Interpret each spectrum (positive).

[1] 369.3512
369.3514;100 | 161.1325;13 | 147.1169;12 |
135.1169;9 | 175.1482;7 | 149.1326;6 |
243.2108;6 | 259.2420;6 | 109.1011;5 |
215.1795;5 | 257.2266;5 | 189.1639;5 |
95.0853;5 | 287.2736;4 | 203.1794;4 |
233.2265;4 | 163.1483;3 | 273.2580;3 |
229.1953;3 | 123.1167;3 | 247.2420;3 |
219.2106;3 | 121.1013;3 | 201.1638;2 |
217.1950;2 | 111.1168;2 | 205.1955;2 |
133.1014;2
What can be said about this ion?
Composition C27H45+; not identified further. Class: Steroids and steroid derivatives. (p = 1.00). RT 31.7 min.
Annotated peaks: 369.3514: C27H45+ precursor | 287.2736: C21H35+ loss of C6H10 | 273.2580: C20H33+ loss of C7H12 | 259.2420: C19H31+ | 257.2266: C19H29+ | 247.2420: C18H31+ | 243.2108: C18H27+ | 233.2265: C17H29+ | 229.1953: C17H25+ | 219.2106: C16H27+ | 217.1950: C16H25+ | 215.1795: C16H23+ | 205.1955: C15H25+ | 203.1794: C15H23+ | 201.1638: C15H21+ | 189.1639: C14H21+ | 175.1482: C13H19+ | 163.1483: C12H19+ | 161.1325: C12H17+ | 149.1326: C11H17+ | 147.1169: C11H15+ | 135.1169: C10H15+ | 133.1014: C10H13+ | 123.1167: C9H15+ | 121.1013: C9H13+ | 111.1168: C8H15+ | 109.1011: C8H13+ | 95.0853: C7H11+

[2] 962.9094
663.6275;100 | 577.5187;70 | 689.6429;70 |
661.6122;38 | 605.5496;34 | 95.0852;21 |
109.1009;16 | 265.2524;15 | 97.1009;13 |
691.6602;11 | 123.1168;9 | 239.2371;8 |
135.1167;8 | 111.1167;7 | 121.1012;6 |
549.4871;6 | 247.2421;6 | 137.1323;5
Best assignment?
Lipid: TG 58:1 (C61H116O6, [M+NH4]+). RT 30.9 min.
Annotated peaks: 691.6602: C45H87O4+ | 689.6429: C45H85O4+ | 663.6275: C43H83O4+ | 661.6122: C43H81O4+ | 605.5496: C39H73O4+ | 577.5187: C37H69O4+ | 549.4871: C35H65O4+ | 265.2524: C18H33O+ | 247.2421: C18H31+ | 239.2371: C16H31O+ | 137.1323: C10H17+ | 135.1167: C10H15+ | 123.1168: C9H15+ | 121.1012: C9H13+ | 111.1167: C8H15+ | 109.1009: C8H13+ | 97.1009: C7H13+ | 95.0852: C7H11+

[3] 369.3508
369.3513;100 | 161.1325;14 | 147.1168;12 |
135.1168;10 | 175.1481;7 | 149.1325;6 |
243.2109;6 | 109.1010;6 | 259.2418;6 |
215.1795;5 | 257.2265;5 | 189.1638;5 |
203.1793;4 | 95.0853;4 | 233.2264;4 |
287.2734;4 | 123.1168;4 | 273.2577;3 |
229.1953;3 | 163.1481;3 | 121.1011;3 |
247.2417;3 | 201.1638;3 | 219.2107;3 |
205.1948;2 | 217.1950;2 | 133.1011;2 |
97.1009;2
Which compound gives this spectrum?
Composition C27H45+; not identified further. Class: Steroids and steroid derivatives. (p = 1.00). RT 31.1 min.
Annotated peaks: 369.3513: C27H45+ precursor | 287.2734: C21H35+ loss of C6H10 | 273.2577: C20H33+ loss of C7H12 | 259.2418: C19H31+ | 257.2265: C19H29+ | 247.2417: C18H31+ | 243.2109: C18H27+ | 233.2264: C17H29+ | 229.1953: C17H25+ | 219.2107: C16H27+ | 217.1950: C16H25+ | 215.1795: C16H23+ | 205.1948: C15H25+ | 203.1793: C15H23+ | 201.1638: C15H21+ | 189.1638: C14H21+ | 175.1481: C13H19+ | 163.1481: C12H19+ | 161.1325: C12H17+ | 149.1325: C11H17+ | 147.1168: C11H15+ | 135.1168: C10H15+ | 133.1011: C10H13+ | 123.1168: C9H15+ | 121.1011: C9H13+ | 109.1010: C8H13+ | 97.1009: C7H13+ | 95.0853: C7H11+

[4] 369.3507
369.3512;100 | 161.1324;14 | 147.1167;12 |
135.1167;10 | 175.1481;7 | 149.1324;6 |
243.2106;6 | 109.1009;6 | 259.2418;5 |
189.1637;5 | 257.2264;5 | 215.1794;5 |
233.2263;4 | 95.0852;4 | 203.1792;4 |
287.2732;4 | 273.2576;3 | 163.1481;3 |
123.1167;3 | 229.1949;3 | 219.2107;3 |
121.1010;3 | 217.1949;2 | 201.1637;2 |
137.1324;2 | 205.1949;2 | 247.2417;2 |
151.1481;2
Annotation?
Composition C27H45+; not identified further. Class: Steroids and steroid derivatives. (p = 1.00). RT 30.8 min.
Annotated peaks: 369.3512: C27H45+ precursor | 287.2732: C21H35+ loss of C6H10 | 273.2576: C20H33+ loss of C7H12 | 259.2418: C19H31+ | 257.2264: C19H29+ | 247.2417: C18H31+ | 243.2106: C18H27+ | 233.2263: C17H29+ | 229.1949: C17H25+ | 219.2107: C16H27+ | 217.1949: C16H25+ | 215.1794: C16H23+ | 205.1949: C15H25+ | 203.1792: C15H23+ | 201.1637: C15H21+ | 189.1637: C14H21+ | 175.1481: C13H19+ | 163.1481: C12H19+ | 161.1324: C12H17+ | 151.1481: C11H19+ | 149.1324: C11H17+ | 147.1167: C11H15+ | 137.1324: C10H17+ | 135.1167: C10H15+ | 123.1167: C9H15+ | 121.1010: C9H13+ | 109.1009: C8H13+ | 95.0852: C7H11+

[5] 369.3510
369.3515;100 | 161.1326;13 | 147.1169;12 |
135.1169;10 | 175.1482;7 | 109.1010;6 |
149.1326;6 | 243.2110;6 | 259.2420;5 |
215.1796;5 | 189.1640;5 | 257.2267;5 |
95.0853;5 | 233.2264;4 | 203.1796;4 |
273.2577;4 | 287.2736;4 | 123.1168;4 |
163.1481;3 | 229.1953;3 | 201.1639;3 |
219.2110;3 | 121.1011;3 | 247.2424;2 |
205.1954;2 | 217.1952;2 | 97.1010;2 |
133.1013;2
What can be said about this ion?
Composition C27H45+; not identified further. Class: Steroids and steroid derivatives. (p = 1.00). RT 31.2 min.
Annotated peaks: 369.3515: C27H45+ precursor | 287.2736: C21H35+ loss of C6H10 | 273.2577: C20H33+ loss of C7H12 | 259.2420: C19H31+ | 257.2267: C19H29+ | 247.2424: C18H31+ | 243.2110: C18H27+ | 233.2264: C17H29+ | 229.1953: C17H25+ | 219.2110: C16H27+ | 217.1952: C16H25+ | 215.1796: C16H23+ | 205.1954: C15H25+ | 203.1796: C15H23+ | 201.1639: C15H21+ | 189.1640: C14H21+ | 175.1482: C13H19+ | 163.1481: C12H19+ | 161.1326: C12H17+ | 149.1326: C11H17+ | 147.1169: C11H15+ | 135.1169: C10H15+ | 133.1013: C10H13+ | 123.1168: C9H15+ | 121.1011: C9H13+ | 109.1010: C8H13+ | 97.1010: C7H13+ | 95.0853: C7H11+

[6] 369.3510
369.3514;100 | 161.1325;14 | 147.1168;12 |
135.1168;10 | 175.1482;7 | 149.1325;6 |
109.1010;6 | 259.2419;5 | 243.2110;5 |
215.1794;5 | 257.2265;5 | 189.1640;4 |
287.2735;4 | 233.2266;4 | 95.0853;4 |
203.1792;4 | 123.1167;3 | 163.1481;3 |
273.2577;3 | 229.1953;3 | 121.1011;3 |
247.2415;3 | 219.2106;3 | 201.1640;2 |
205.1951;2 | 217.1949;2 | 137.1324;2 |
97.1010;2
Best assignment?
Composition C27H45+; not identified further. Class: Steroids and steroid derivatives. (p = 1.00). RT 31.4 min.
Annotated peaks: 369.3514: C27H45+ precursor | 287.2735: C21H35+ loss of C6H10 | 273.2577: C20H33+ loss of C7H12 | 259.2419: C19H31+ | 257.2265: C19H29+ | 247.2415: C18H31+ | 243.2110: C18H27+ | 233.2266: C17H29+ | 229.1953: C17H25+ | 219.2106: C16H27+ | 217.1949: C16H25+ | 215.1794: C16H23+ | 205.1951: C15H25+ | 203.1792: C15H23+ | 201.1640: C15H21+ | 189.1640: C14H21+ | 175.1482: C13H19+ | 163.1481: C12H19+ | 161.1325: C12H17+ | 149.1325: C11H17+ | 147.1168: C11H15+ | 137.1324: C10H17+ | 135.1168: C10H15+ | 123.1167: C9H15+ | 121.1011: C9H13+ | 109.1010: C8H13+ | 97.1010: C7H13+ | 95.0853: C7H11+

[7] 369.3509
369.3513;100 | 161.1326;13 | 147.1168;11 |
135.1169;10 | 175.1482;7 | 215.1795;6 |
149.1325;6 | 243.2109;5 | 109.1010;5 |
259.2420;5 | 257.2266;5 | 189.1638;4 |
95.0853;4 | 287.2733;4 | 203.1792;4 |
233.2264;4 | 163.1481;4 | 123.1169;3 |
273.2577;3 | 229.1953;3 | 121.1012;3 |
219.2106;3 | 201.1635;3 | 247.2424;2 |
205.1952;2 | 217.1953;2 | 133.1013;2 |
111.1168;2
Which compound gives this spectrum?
Composition C27H45+; not identified further. Class: Steroids and steroid derivatives. (p = 1.00). RT 31.5 min.
Annotated peaks: 369.3513: C27H45+ precursor | 287.2733: C21H35+ loss of C6H10 | 273.2577: C20H33+ loss of C7H12 | 259.2420: C19H31+ | 257.2266: C19H29+ | 247.2424: C18H31+ | 243.2109: C18H27+ | 233.2264: C17H29+ | 229.1953: C17H25+ | 219.2106: C16H27+ | 217.1953: C16H25+ | 215.1795: C16H23+ | 205.1952: C15H25+ | 203.1792: C15H23+ | 201.1635: C15H21+ | 189.1638: C14H21+ | 175.1482: C13H19+ | 163.1481: C12H19+ | 161.1326: C12H17+ | 149.1325: C11H17+ | 147.1168: C11H15+ | 135.1169: C10H15+ | 133.1013: C10H13+ | 123.1169: C9H15+ | 121.1012: C9H13+ | 111.1168: C8H15+ | 109.1010: C8H13+ | 95.0853: C7H11+

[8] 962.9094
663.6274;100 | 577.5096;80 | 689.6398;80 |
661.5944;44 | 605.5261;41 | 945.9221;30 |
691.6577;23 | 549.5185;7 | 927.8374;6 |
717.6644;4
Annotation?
triacylglycerol; TG 58:1; C61H116O6; [M+NH4]+. RT 30.9 min.
Annotated peaks: 691.6577: C45H87O4+ | 663.6274: C43H83O4+

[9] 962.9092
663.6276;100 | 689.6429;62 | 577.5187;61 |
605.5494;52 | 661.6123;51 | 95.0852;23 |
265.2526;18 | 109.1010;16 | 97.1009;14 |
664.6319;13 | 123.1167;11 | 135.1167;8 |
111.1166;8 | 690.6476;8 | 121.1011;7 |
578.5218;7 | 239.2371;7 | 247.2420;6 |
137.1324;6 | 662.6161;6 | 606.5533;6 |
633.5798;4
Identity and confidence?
Lipid: TG 58:1 (C61H116O6, [M+NH4]+). Only the total of carbons and double bonds is known. RT 30.8 min.
Annotated peaks: 689.6429: C45H85O4+ | 663.6276: C43H83O4+ | 661.6123: C43H81O4+ | 633.5798: C41H77O4+ | 605.5494: C39H73O4+ | 577.5187: C37H69O4+ | 265.2526: C18H33O+ | 247.2420: C18H31+ | 239.2371: C16H31O+ | 137.1324: C10H17+ | 135.1167: C10H15+ | 123.1167: C9H15+ | 121.1011: C9H13+ | 111.1166: C8H15+ | 109.1010: C8H13+ | 97.1009: C7H13+ | 95.0852: C7H11+

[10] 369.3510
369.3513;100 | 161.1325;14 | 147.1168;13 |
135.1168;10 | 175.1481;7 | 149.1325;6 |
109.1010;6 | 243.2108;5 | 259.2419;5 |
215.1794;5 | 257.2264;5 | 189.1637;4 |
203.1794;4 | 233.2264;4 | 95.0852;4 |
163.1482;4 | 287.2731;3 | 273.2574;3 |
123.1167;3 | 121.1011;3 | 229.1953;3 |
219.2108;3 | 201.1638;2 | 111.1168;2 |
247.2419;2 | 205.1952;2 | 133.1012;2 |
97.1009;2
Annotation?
Composition C27H45+; not identified further. Class: Steroids and steroid derivatives. (p = 1.00). RT 30.9 min.
Annotated peaks: 369.3513: C27H45+ precursor | 287.2731: C21H35+ loss of C6H10 | 273.2574: C20H33+ loss of C7H12 | 259.2419: C19H31+ | 257.2264: C19H29+ | 247.2419: C18H31+ | 243.2108: C18H27+ | 233.2264: C17H29+ | 229.1953: C17H25+ | 219.2108: C16H27+ | 215.1794: C16H23+ | 205.1952: C15H25+ | 203.1794: C15H23+ | 201.1638: C15H21+ | 189.1637: C14H21+ | 175.1481: C13H19+ | 163.1482: C12H19+ | 161.1325: C12H17+ | 149.1325: C11H17+ | 147.1168: C11H15+ | 135.1168: C10H15+ | 133.1012: C10H13+ | 123.1167: C9H15+ | 121.1011: C9H13+ | 111.1168: C8H15+ | 109.1010: C8H13+ | 97.1009: C7H13+ | 95.0852: C7H11+

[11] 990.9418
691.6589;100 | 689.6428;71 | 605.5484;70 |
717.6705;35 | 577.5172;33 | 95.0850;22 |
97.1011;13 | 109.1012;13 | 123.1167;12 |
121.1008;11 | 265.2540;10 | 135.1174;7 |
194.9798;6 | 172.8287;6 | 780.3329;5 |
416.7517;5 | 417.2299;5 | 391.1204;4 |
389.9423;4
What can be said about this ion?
[M+NH4]+ of TG 60:1, C63H120O6 (rule-based lipid annotation). Sum composition; the individual chains are not resolved. RT 31.7 min.
Annotated peaks: 691.6589: C45H87O4+ | 689.6428: C45H85O4+ | 605.5484: C39H73O4+ | 577.5172: C37H69O4+ | 135.1174: C10H15+ | 123.1167: C9H15+ | 121.1008: C9H13+ | 109.1012: C8H13+ | 97.1011: C7H13+ | 95.0850: C7H11+

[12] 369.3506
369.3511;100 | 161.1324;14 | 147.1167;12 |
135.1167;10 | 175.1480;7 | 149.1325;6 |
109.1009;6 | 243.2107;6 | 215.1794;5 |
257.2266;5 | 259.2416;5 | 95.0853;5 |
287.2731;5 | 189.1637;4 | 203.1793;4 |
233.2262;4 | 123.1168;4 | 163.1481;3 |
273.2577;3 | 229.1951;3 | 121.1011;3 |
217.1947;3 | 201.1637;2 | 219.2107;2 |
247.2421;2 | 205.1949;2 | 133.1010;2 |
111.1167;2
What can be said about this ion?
Composition C27H45+; not identified further. Class: Steroids and steroid derivatives. (p = 1.00). RT 30.6 min.
Annotated peaks: 369.3511: C27H45+ precursor | 287.2731: C21H35+ loss of C6H10 | 273.2577: C20H33+ loss of C7H12 | 259.2416: C19H31+ | 257.2266: C19H29+ | 247.2421: C18H31+ | 243.2107: C18H27+ | 233.2262: C17H29+ | 229.1951: C17H25+ | 219.2107: C16H27+ | 217.1947: C16H25+ | 215.1794: C16H23+ | 205.1949: C15H25+ | 203.1793: C15H23+ | 201.1637: C15H21+ | 189.1637: C14H21+ | 175.1480: C13H19+ | 163.1481: C12H19+ | 161.1324: C12H17+ | 149.1325: C11H17+ | 147.1167: C11H15+ | 135.1167: C10H15+ | 133.1010: C10H13+ | 123.1168: C9H15+ | 121.1011: C9H13+ | 111.1167: C8H15+ | 109.1009: C8H13+ | 95.0853: C7H11+

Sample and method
Organism: Homo sapiens
Instrument: LTQ Velos ETD
Study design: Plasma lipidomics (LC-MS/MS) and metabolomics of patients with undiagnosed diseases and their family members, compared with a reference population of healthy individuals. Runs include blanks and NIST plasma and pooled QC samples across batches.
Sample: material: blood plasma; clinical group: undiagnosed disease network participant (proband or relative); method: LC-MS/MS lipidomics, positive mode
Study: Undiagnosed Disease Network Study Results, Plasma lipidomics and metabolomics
